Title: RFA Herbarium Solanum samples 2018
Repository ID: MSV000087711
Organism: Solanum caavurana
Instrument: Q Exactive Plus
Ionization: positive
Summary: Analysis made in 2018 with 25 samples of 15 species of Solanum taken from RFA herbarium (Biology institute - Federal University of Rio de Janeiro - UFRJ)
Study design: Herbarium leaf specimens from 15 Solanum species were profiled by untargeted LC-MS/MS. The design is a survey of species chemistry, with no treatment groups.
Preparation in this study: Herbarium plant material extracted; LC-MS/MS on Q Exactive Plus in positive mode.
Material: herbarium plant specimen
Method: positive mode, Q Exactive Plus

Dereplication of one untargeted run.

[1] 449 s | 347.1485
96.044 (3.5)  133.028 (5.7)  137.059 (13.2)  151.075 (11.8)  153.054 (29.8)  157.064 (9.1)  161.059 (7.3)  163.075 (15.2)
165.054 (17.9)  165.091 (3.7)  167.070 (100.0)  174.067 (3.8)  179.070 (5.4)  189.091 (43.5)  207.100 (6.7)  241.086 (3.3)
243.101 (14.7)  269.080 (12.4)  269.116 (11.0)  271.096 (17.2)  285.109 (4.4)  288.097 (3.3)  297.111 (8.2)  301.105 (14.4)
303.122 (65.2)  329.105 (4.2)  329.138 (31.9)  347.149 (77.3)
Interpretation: Likely formula C19H22O6 ([M+H]+, ion C19H23O6+).
Peak assignments: 347.149: C19H23O6+ precursor; 329.138: C19H21O5+ (loss of H2O); 303.122: C17H19O5+ (loss of C2H4O); 297.111: C18H17O4+ (loss of CH6O2); 271.096: C16H15O4+ (loss of C3H8O2); 269.116: C17H17O3+ (loss of C2H6O3); 269.080: C16H13O4+ (loss of C3H10O2); 243.101: C15H15O3+ (loss of C4H8O3); 207.100: C12H15O3+ (loss of C7H8O3); 189.091: C12H13O2+ (loss of C7H10O4); 179.070: C10H11O3+ (loss of C9H12O3); 167.070: C9H11O3+ (loss of C10H12O3); 165.054: C9H9O3+ (loss of C10H14O3); 163.075: C10H11O2+ (loss of C9H12O4); 161.059: C10H9O2+ (loss of C9H14O4); 157.064: C11H9O+ (loss of C8H14O5); 153.054: C8H9O3+ (loss of C11H14O3); 151.075: C9H11O2+ (loss of C10H12O4); 137.059: C8H9O2+; 133.028: C8H5O2+

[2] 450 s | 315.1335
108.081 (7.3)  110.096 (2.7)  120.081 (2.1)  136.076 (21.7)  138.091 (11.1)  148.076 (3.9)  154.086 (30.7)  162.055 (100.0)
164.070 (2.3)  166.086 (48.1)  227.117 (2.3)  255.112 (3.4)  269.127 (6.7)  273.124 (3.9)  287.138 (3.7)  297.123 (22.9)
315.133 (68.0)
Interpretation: Likely formula C17H18N2O4 ([M+H]+, ion C17H19N2O4+).
Peak assignments: 315.133: C17H19N2O4+ precursor; 297.123: C17H17N2O3+ (loss of H2O); 269.127: C16H17N2O2+ (loss of CH2O2); 166.086: C9H12NO2+ (loss of C8H7NO2); 162.055: C9H8NO2+ (loss of C8H11NO2); 154.086: C8H12NO2+ (loss of C9H7NO2); 138.091: C8H12NO+ (loss of C9H7NO3); 136.076: C8H10NO+ (loss of C9H9NO3); 108.081: C7H10N+

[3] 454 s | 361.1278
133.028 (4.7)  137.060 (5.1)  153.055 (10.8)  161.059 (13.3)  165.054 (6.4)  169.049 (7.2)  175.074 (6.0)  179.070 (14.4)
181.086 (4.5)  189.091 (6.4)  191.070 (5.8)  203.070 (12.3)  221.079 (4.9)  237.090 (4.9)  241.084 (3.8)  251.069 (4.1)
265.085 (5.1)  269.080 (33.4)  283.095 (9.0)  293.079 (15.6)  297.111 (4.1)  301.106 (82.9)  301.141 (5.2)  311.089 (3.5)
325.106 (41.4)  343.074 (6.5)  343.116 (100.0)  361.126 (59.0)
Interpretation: Likely formula C19H20O7 ([M+H]+, ion C19H21O7+).
Peak assignments: 361.126: C19H21O7+ precursor; 343.116: C19H19O6+ (loss of H2O); 325.106: C19H17O5+ (loss of 2 H2O); 301.106: C17H17O5+ (loss of C2H4O2); 269.080: C16H13O4+ (loss of C3H8O3); 265.085: C17H13O3+ (loss of C2H8O4); 251.069: C16H11O3+ (loss of C3H10O4); 237.090: C16H13O2+ (loss of C3H8O5); 203.070: C12H11O3+ (loss of C7H10O4); 191.070: C11H11O3+ (loss of C8H10O4); 189.091: C12H13O2+ (loss of C7H8O5); 181.086: C10H13O3+ (loss of C9H8O4); 179.070: C10H11O3+ (loss of C9H10O4); 175.074: C11H11O2+ (loss of C8H10O5); 169.049: C8H9O4+ (loss of C11H12O3); 165.054: C9H9O3+ (loss of C10H12O4); 161.059: C10H9O2+; 153.055: C8H9O3+; 137.060: C8H9O2+; 133.028: C8H5O2+

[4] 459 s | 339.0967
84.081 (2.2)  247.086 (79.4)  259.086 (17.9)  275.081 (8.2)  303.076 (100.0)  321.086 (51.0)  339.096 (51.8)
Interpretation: Likely formula C18H14N2O5 ([M+H]+, ion C18H15N2O5+).
Ranked candidates for C18H14N2O5 [M+H]+: pyrazolofluostatin C, CC1c2n[nH]c3c(O)c4c(c(c23)C(O)C1O)C(=O)c1cccc(O)c1-4: 11%; something else: 89%
Peak assignments: 339.096: C18H15N2O5+ precursor; 321.086: C18H13N2O4+ (loss of H2O); 303.076: C18H11N2O3+ (loss of 2 H2O); 275.081: C17H11N2O2+ (loss of CH2O2 + H2O); 259.086: C17H11N2O+ (loss of CH4O4); 247.086: C16H11N2O+ (loss of C2H4O4)

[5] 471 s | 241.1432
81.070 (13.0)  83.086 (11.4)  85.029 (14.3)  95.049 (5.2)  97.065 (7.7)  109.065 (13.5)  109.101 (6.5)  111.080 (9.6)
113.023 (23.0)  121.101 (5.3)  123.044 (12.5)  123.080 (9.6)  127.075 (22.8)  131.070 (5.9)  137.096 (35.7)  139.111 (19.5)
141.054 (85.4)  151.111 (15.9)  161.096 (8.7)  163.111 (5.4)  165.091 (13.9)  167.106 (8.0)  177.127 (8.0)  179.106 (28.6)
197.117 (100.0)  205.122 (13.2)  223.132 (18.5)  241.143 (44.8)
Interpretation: Composition C13H21O4+; not identified further.
Peak assignments: 241.143: C13H21O4+ precursor; 223.132: C13H19O3+ (loss of H2O); 205.122: C13H17O2+ (loss of 2 H2O); 197.117: C11H17O3+ (loss of C2H4O); 179.106: C11H15O2+ (loss of C2H6O2); 177.127: C12H17O+ (loss of CH2O2 + H2O); 167.106: C10H15O2+ (loss of C3H6O2); 165.091: C10H13O2+ (loss of C3H8O2); 163.111: C11H15O+ (loss of C2H6O3); 161.096: C11H13O+ (loss of C2H8O3); 151.111: C10H15O+ (loss of C3H6O3); 141.054: C7H9O3+ (loss of C6H12O); 139.111: C9H15O+ (loss of C4H6O3); 137.096: C9H13O+ (loss of C4H8O3); 131.070: C6H11O3+ (loss of C7H10O); 127.075: C7H11O2+ (loss of C6H10O2); 123.080: C8H11O+ (loss of C5H10O3); 123.044: C7H7O2+ (loss of C6H14O2); 121.101: C9H13+ (loss of C4H8O4); 113.023: C5H5O3+ (loss of C8H16O); 111.080: C7H11O+ (loss of C6H10O3); 109.101: C8H13+ (loss of C5H8O4); 109.065: C7H9O+ (loss of C6H12O3); 97.065: C6H9O+ (loss of C7H12O3); 95.049: C6H7O+ (loss of C7H14O3); 85.029: C4H5O2+ (loss of C9H16O2); 83.086: C6H11+ (loss of C7H10O4); 81.070: C6H9+ (loss of C7H12O4)

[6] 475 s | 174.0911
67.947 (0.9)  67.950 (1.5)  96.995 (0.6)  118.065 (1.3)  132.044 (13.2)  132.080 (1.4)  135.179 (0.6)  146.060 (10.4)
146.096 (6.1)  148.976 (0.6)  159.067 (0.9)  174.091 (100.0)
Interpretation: Composition C11H12NO+; not identified further.
Peak assignments: 174.091: C11H12NO+ precursor; 146.096: C10H12N+ (loss of CO); 146.060: C9H8NO+ (loss of C2H4); 132.080: C9H10N+ (loss of C2H2O); 132.044: C8H6NO+ (loss of C3H6); 118.065: C8H8N+ (loss of C3H4O)

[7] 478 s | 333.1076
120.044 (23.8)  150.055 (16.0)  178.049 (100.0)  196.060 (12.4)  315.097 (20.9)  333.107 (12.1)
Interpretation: Composition C16H17N2O6+; not identified further.
Peak assignments: 333.107: C16H17N2O6+ precursor; 315.097: C16H15N2O5+ (loss of H2O); 196.060: C9H10NO4+ (loss of C7H7NO2); 178.049: C9H8NO3+ (loss of C7H9NO3); 150.055: C8H8NO2+ (loss of C8H9NO4); 120.044: C7H6NO+

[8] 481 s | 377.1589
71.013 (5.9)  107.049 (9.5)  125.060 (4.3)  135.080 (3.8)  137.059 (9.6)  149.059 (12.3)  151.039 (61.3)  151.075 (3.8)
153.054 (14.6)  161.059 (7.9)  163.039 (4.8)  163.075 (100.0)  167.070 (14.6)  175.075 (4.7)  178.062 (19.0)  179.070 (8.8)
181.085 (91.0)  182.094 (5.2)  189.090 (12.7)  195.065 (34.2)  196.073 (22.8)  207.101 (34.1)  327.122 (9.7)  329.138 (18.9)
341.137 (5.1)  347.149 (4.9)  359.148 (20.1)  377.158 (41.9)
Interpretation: Likely formula C20H24O7 ([M+H]+, ion C20H25O7+).
Ranked candidates for C20H24O7 [M+H]+: COc1cc(C(=O)C(CO)Oc2ccc(CCCO)cc2OC)ccc1O (in silico): 14%; something else: 86%
Peak assignments: 377.158: C20H25O7+ precursor; 359.148: C20H23O6+ (loss of H2O); 347.149: C19H23O6+ (loss of CH2O); 329.138: C19H21O5+ (loss of CH4O2); 327.122: C19H19O5+ (loss of CH6O2); 207.101: C12H15O3+ (loss of C8H10O4); 196.073: C10H12O4+•; 195.065: C10H11O4+ (loss of C10H14O3); 189.090: C12H13O2+ (loss of C8H12O5); 181.085: C10H13O3+ (loss of C10H12O4); 179.070: C10H11O3+ (loss of C10H14O4); 178.062: C10H10O3+•; 175.075: C11H11O2+; 167.070: C9H11O3+; 163.075: C10H11O2+; 163.039: C9H7O3+; 161.059: C10H9O2+; 153.054: C8H9O3+; 151.039: C8H7O3+; 149.059: C9H9O2+; 137.059: C8H9O2+; 125.060: C7H9O2+; 107.049: C7H7O+; 71.013: C3H3O2+

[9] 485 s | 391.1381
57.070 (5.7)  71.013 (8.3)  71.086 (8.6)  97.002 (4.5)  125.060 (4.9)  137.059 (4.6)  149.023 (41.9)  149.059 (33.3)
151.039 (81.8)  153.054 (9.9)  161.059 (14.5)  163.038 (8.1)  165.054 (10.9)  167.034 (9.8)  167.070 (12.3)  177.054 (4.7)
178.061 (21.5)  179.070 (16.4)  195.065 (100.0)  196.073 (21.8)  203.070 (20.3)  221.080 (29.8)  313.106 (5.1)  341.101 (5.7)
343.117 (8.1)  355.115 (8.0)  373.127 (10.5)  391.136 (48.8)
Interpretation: Likely formula C20H22O8 ([M+H]+, ion C20H23O8+).
Peak assignments: 391.136: C20H23O8+ precursor; 373.127: C20H21O7+ (loss of H2O); 343.117: C19H19O6+ (loss of CH4O2); 341.101: C19H17O6+ (loss of CH6O2); 313.106: C18H17O5+ (loss of C2H6O3); 221.080: C12H13O4+ (loss of C8H10O4); 203.070: C12H11O3+ (loss of C8H12O5); 196.073: C10H12O4+•; 195.065: C10H11O4+ (loss of C10H12O4); 179.070: C10H11O3+; 178.061: C10H10O3+•; 177.054: C10H9O3+; 167.070: C9H11O3+; 167.034: C8H7O4+; 165.054: C9H9O3+; 163.038: C9H7O3+; 161.059: C10H9O2+; 153.054: C8H9O3+; 151.039: C8H7O3+; 149.059: C9H9O2+; 149.023: C8H5O3+; 137.059: C8H9O2+; 125.060: C7H9O2+; 71.086: C5H11+; 71.013: C3H3O2+; 57.070: C4H9+

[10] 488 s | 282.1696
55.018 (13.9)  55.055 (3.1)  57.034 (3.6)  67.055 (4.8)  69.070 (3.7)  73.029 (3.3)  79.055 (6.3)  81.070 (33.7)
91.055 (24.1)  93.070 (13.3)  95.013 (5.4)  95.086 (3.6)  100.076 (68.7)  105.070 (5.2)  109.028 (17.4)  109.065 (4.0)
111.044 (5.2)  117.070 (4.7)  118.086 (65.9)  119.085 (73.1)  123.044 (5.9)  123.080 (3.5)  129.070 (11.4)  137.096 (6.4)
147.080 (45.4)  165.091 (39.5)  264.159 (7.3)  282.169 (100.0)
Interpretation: Likely formula C15H23NO4 ([M+H]+, ion C15H24NO4+).
Peak assignments: 282.169: C15H24NO4+ precursor; 264.159: C15H22NO3+ (loss of H2O); 165.091: C10H13O2+ (loss of C5H11NO2); 147.080: C10H11O+ (loss of C5H13NO3); 137.096: C9H13O+ (loss of C6H11NO3); 129.070: C10H9+ (loss of C5H15NO4); 123.080: C8H11O+ (loss of C7H13NO3); 123.044: C7H7O2+ (loss of C8H17NO2); 119.085: C9H11+ (loss of C6H13NO4); 118.086: C5H12NO2+ (loss of C10H12O2); 117.070: C9H9+ (loss of C6H15NO4); 111.044: C6H7O2+ (loss of C9H17NO2); 109.065: C7H9O+ (loss of C8H15NO3); 109.028: C6H5O2+ (loss of C9H19NO2); 105.070: C8H9+ (loss of C7H15NO4); 100.076: C5H10NO+ (loss of C10H14O3); 95.086: C7H11+ (loss of C8H13NO4); 95.013: C5H3O2+ (loss of C10H21NO2); 93.070: C7H9+ (loss of C8H15NO4); 91.055: C7H7+ (loss of C8H17NO4); 81.070: C6H9+; 79.055: C6H7+; 73.029: C3H5O2+; 69.070: C5H9+; 67.055: C5H7+; 57.034: C3H5O+; 55.055: C4H7+; 55.018: C3H3O+

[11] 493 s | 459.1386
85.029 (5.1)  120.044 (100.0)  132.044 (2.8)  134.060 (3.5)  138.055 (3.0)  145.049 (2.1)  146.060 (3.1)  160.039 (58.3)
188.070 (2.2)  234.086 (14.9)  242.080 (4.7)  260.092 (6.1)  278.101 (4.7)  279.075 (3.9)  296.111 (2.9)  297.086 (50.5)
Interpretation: Likely formula C22H22N2O9 ([M+H]+, ion C22H23N2O9+).
Peak assignments: 297.086: C16H13N2O4+ (loss of C6H10O5); 278.101: C14H16NO5+ (loss of C8H7NO4); 260.092: C14H14NO4+ (loss of C8H9NO5); 242.080: C14H12NO3+; 160.039: C9H6NO2+; 120.044: C7H6NO+; 85.029: C4H5O2+

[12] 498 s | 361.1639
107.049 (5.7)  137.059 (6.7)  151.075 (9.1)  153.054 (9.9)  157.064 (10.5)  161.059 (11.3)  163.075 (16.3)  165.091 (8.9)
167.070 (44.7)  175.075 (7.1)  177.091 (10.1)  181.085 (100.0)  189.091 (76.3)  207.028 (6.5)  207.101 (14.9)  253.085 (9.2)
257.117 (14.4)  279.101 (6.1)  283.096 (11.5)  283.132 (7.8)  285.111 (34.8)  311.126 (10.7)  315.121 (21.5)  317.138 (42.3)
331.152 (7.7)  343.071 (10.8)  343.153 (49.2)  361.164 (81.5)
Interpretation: Composition C20H25O6+; not identified further.
Peak assignments: 361.164: C20H25O6+ precursor; 343.153: C20H23O5+ (loss of H2O); 317.138: C18H21O5+ (loss of C2H4O); 285.111: C17H17O4+ (loss of C3H8O2); 283.096: C17H15O4+ (loss of C3H10O2); 279.101: C18H15O3+ (loss of C2H10O3); 257.117: C16H17O3+ (loss of C4H8O3); 207.101: C12H15O3+ (loss of C8H10O3); 207.028: C10H7O5+ (loss of C10H18O); 189.091: C12H13O2+ (loss of C8H12O4); 181.085: C10H13O3+ (loss of C10H12O3); 177.091: C11H13O2+ (loss of C9H12O4); 175.075: C11H11O2+ (loss of C9H14O4); 167.070: C9H11O3+ (loss of C11H14O3); 165.091: C10H13O2+ (loss of C10H12O4); 163.075: C10H11O2+ (loss of C10H14O4); 161.059: C10H9O2+; 157.064: C11H9O+; 153.054: C8H9O3+; 151.075: C9H11O2+; 137.059: C8H9O2+; 107.049: C7H7O+

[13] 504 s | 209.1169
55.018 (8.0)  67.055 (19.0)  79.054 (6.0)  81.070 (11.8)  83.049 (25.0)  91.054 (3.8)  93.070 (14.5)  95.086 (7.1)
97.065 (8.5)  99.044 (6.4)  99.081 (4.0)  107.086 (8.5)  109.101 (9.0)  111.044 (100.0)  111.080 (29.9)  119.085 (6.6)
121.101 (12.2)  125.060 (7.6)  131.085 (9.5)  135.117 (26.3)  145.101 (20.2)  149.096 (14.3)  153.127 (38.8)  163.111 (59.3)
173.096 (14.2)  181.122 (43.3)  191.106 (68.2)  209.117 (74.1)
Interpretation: Composition C12H17O3+; not identified further.
Peak assignments: 209.117: C12H17O3+ precursor; 191.106: C12H15O2+ (loss of H2O); 181.122: C11H17O2+ (loss of CO); 173.096: C12H13O+ (loss of 2 H2O); 163.111: C11H15O+ (loss of CH2O2); 153.127: C10H17O+ (loss of C2O2); 149.096: C10H13O+ (loss of C2H4O2); 145.101: C11H13+ (loss of CH2O2 + H2O); 135.117: C10H15+ (loss of C2H2O3); 131.085: C10H11+ (loss of C2H6O3); 125.060: C7H9O2+ (loss of C5H8O); 121.101: C9H13+ (loss of C3H4O3); 119.085: C9H11+ (loss of C3H6O3); 111.080: C7H11O+ (loss of C5H6O2); 111.044: C6H7O2+ (loss of C6H10O); 109.101: C8H13+ (loss of C4H4O3); 107.086: C8H11+ (loss of C4H6O3); 99.081: C6H11O+ (loss of C6H6O2); 99.044: C5H7O2+ (loss of C7H10O); 97.065: C6H9O+ (loss of C6H8O2); 95.086: C7H11+ (loss of C5H6O3); 93.070: C7H9+ (loss of C5H8O3); 83.049: C5H7O+ (loss of C7H10O2); 81.070: C6H9+ (loss of C6H8O3); 79.054: C6H7+ (loss of C6H10O3); 67.055: C5H7+ (loss of C7H10O3); 55.018: C3H3O+ (loss of C9H14O2)

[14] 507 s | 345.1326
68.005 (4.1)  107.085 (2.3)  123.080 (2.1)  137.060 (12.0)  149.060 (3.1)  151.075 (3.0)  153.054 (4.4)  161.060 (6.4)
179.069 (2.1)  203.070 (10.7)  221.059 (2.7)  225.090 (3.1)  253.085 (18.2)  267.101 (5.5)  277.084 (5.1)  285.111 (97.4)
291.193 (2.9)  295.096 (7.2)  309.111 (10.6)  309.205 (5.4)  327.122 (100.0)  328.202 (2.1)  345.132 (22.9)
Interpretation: Likely formula C19H20O6 ([M+H]+, ion C19H21O6+).
Peak assignments: 345.132: C19H21O6+ precursor; 327.122: C19H19O5+ (loss of H2O); 309.111: C19H17O4+ (loss of 2 H2O); 295.096: C18H15O4+ (loss of CH6O2); 285.111: C17H17O4+ (loss of C2H4O2); 267.101: C17H15O3+ (loss of C2H6O3); 253.085: C16H13O3+ (loss of C3H8O3); 203.070: C12H11O3+ (loss of C7H10O3); 161.060: C10H9O2+ (loss of C9H12O4); 153.054: C8H9O3+ (loss of C11H12O3); 137.060: C8H9O2+

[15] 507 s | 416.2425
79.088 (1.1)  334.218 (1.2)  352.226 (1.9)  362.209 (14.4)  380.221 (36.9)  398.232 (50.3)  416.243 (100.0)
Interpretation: Likely formula C24H33NO5 ([M+H]+, ion C24H34NO5+).
Ranked candidates for C24H33NO5 [M+H]+: CC12CCC(O)CC1CCC1C2C(=O)C(O)C2(C)C(c3ccc(=O)[nH]c3)CCC12O: 10%; CC12CCC3C(CCC4(O)CC(O)CCC34C=O)C1(O)CCC2c1ccc(=O)[nH]c1: 4%; something else: 86%
Peak assignments: 416.243: C24H34NO5+ precursor; 398.232: C24H32NO4+ (loss of H2O); 380.221: C24H30NO3+ (loss of 2 H2O); 362.209: C21H30O5+•

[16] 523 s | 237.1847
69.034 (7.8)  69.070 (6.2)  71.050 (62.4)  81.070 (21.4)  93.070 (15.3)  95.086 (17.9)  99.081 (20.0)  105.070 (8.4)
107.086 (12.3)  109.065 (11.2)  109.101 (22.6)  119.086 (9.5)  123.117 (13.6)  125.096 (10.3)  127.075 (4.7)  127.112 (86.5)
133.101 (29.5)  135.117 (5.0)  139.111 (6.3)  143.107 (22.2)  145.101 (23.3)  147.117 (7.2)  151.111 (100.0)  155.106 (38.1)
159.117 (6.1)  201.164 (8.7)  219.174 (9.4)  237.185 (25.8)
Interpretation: Composition C15H25O2+; not identified further.
Peak assignments: 237.185: C15H25O2+ precursor; 219.174: C15H23O+ (loss of H2O); 201.164: C15H21+ (loss of 2 H2O); 159.117: C12H15+ (loss of C3H10O2); 155.106: C9H15O2+ (loss of C6H10); 151.111: C10H15O+ (loss of C5H10O); 147.117: C11H15+ (loss of C4H10O2); 143.107: C8H15O2+ (loss of C7H10); 139.111: C9H15O+ (loss of C6H10O); 135.117: C10H15+ (loss of C5H10O2); 133.101: C10H13+ (loss of C5H12O2); 127.112: C8H15O+ (loss of C7H10O); 127.075: C7H11O2+ (loss of C8H14); 125.096: C8H13O+ (loss of C7H12O); 123.117: C9H15+ (loss of C6H10O2); 119.086: C9H11+ (loss of C6H14O2); 109.101: C8H13+ (loss of C7H12O2); 109.065: C7H9O+ (loss of C8H16O); 107.086: C8H11+ (loss of C7H14O2); 105.070: C8H9+ (loss of C7H16O2); 99.081: C6H11O+ (loss of C9H14O); 95.086: C7H11+ (loss of C8H14O2); 93.070: C7H9+ (loss of C8H16O2); 81.070: C6H9+ (loss of C9H16O2); 71.050: C4H7O+ (loss of C11H18O); 69.070: C5H9+ (loss of C10H16O2); 69.034: C4H5O+ (loss of C11H20O)

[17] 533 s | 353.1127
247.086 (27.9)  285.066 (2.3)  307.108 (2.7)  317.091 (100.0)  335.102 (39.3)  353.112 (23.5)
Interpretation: Likely formula C19H16N2O5 ([M+H]+, ion C19H17N2O5+).
Peak assignments: 353.112: C19H17N2O5+ precursor; 335.102: C19H15N2O4+ (loss of H2O); 317.091: C19H13N2O3+ (loss of 2 H2O); 247.086: C16H11N2O+ (loss of C3H6O4)

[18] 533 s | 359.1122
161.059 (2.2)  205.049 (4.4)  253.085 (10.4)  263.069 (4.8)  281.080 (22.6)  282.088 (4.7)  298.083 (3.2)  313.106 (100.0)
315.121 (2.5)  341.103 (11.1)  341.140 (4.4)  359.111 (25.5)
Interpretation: Likely formula C19H18O7 ([M+H]+, ion C19H19O7+).
Ranked candidates for C19H18O7 [M+H]+: COc1cc(C=C2CC(c3ccc(O)c(O)c3)OC2=O)cc(OC)c1O: 13%; COc1cc(-c2oc3cc(OC)c(OC)cc3c2CC(=O)O)ccc1O (in silico): 3%; something else: 84%
Peak assignments: 359.111: C19H19O7+ precursor; 341.103: C19H17O6+ (loss of H2O); 313.106: C18H17O5+ (loss of CH2O2); 281.080: C17H13O4+ (loss of C2H6O3); 263.069: C17H11O3+ (loss of C2H8O4); 253.085: C16H13O3+ (loss of C3H6O4); 205.049: C11H9O4+ (loss of C8H10O3)

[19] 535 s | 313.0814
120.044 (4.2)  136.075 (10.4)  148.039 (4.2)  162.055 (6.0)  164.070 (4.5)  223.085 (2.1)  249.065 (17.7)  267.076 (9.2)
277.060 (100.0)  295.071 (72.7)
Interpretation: Ion formula probably C16H13N2O5+.
Peak assignments: 295.071: C16H11N2O4+ (loss of H2O); 277.060: C16H9N2O3+ (loss of 2 H2O); 267.076: C15H11N2O3+ (loss of CH2O2); 249.065: C15H9N2O2+ (loss of CH2O2 + H2O); 162.055: C9H8NO2+ (loss of C7H5NO3); 148.039: C8H6NO2+ (loss of C8H7NO3); 120.044: C7H6NO+ (loss of C9H7NO4)

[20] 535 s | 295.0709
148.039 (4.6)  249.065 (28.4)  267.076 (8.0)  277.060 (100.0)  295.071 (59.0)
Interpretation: Composition C16H11N2O4+; not identified further. May be an in-source fragment of 19.
Peak assignments: 295.071: C16H11N2O4+ precursor; 277.060: C16H9N2O3+ (loss of H2O); 267.076: C15H11N2O3+ (loss of CO); 249.065: C15H9N2O2+ (loss of CH2O2); 148.039: C8H6NO2+ (loss of C8H5NO2)

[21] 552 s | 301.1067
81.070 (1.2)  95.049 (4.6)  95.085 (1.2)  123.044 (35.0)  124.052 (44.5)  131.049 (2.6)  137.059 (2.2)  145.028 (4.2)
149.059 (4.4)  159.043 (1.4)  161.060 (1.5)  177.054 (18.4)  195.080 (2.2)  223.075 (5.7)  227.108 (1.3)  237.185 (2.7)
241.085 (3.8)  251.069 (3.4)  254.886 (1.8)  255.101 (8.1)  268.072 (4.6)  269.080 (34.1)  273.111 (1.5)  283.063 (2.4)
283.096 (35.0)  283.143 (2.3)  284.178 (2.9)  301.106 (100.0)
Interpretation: Composition C17H17O5+; not identified further.
Peak assignments: 301.106: C17H17O5+ precursor; 283.096: C17H15O4+ (loss of H2O); 269.080: C16H13O4+ (loss of CH4O); 268.072: C16H12O4+•; 255.101: C16H15O3+ (loss of CH2O2); 251.069: C16H11O3+ (loss of CH6O2); 241.085: C15H13O3+ (loss of C2H4O2); 223.075: C15H11O2+ (loss of C2H6O3); 195.080: C14H11O+ (loss of C3H6O4); 177.054: C10H9O3+ (loss of C7H8O2); 149.059: C9H9O2+ (loss of C8H8O3); 145.028: C9H5O2+ (loss of C8H12O3); 137.059: C8H9O2+ (loss of C9H8O3); 131.049: C9H7O+ (loss of C8H10O4); 124.052: C7H8O2+•; 123.044: C7H7O2+ (loss of C10H10O3); 95.049: C6H7O+

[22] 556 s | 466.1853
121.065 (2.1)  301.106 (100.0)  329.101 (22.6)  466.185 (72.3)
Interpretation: Ion formula probably C26H28NO7+.
Peak assignments: 466.185: C26H28NO7+ precursor; 329.101: C18H17O6+ (loss of C8H11NO); 301.106: C17H17O5+ (loss of C9H11NO2)
